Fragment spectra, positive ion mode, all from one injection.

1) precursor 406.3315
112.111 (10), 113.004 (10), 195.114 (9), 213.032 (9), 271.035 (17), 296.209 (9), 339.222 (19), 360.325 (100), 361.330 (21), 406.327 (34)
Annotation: Composition C25H44NO3+; not identified further. tR 510 s.
Peak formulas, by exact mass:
112.111: C7H14N+
360.325: C24H42NO+
406.327: C25H44NO3+ precursor

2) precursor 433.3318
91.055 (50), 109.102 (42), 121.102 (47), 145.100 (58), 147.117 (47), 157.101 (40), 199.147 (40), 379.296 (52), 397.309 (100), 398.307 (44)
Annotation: Composition C27H45O4+; not identified further. tR 397 s.
Peak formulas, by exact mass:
91.055: C7H7+
109.102: C8H13+
121.102: C9H13+
145.100: C11H13+
147.117: C11H15+
157.101: C12H13+
199.147: C15H19+
379.296: C27H39O+
397.309: C27H41O2+

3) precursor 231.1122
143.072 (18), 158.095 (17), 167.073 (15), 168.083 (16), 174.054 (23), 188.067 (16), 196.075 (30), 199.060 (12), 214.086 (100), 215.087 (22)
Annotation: Composition C13H15N2O2+; not identified further. tR 140 s.
Peak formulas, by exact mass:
143.072: C10H9N+•
158.095: C11H12N+
167.073: C12H9N+•
174.054: C10H8NO2+
196.075: C13H10NO+
214.086: C13H12NO2+

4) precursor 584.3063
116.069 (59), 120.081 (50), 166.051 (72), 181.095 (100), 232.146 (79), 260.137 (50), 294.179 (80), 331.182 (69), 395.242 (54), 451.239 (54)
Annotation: Best formula C28H38FN9O4 as [M+H]+; not identified further. tR 218 s.
Peak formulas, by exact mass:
116.069: C5H10NO2+
232.146: C10H19FN3O2+

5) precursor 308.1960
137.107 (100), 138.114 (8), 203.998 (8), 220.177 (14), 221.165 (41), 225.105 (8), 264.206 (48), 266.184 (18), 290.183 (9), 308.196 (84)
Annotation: Likely formula C16H25N3O3 ([M+H]+, ion C16H26N3O3+). tR 44 s.
Peak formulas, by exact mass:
137.107: C8H13N2+
221.165: C13H21N2O+
264.206: C15H26N3O+
266.184: C14H24N3O2+
308.196: C16H26N3O3+ precursor

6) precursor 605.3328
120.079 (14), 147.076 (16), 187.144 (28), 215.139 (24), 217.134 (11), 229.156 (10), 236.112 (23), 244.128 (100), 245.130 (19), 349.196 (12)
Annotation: Likely formula C29H44N6O8 ([M+H]+, ion C29H45N6O8+). tR 192 s.
Structure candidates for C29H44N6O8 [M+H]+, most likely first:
11% CCC(C)C(NC(=O)C(N)C(C)O)C(=O)NC(Cc1ccccc1)C(=O)N1CCCC1C(=O)NC(CCC(N)=O)C(=O)O (in silico)
89% not listed
Peak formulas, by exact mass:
147.076: C5H11N2O3+
187.144: C9H19N2O2+
215.139: C10H19N2O3+
217.134: C13H17N2O+
229.156: C14H19N3+•
236.112: C9H18NO6+
244.128: C10H18N3O4+

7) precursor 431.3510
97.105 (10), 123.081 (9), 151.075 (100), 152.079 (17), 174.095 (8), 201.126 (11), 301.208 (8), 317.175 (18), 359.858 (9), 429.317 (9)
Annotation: Composition C28H47O3+; not identified further. tR 468 s.
Peak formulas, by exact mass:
123.081: C8H11O+
151.075: C9H11O2+

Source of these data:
Organism: Mus musculus
Instrument: maXis
Treatment stage: Post-treatment
Method: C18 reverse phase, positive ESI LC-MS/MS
Material: feces
Time: day after treatment: d14
Treatment: drinking water only (control)
Accession: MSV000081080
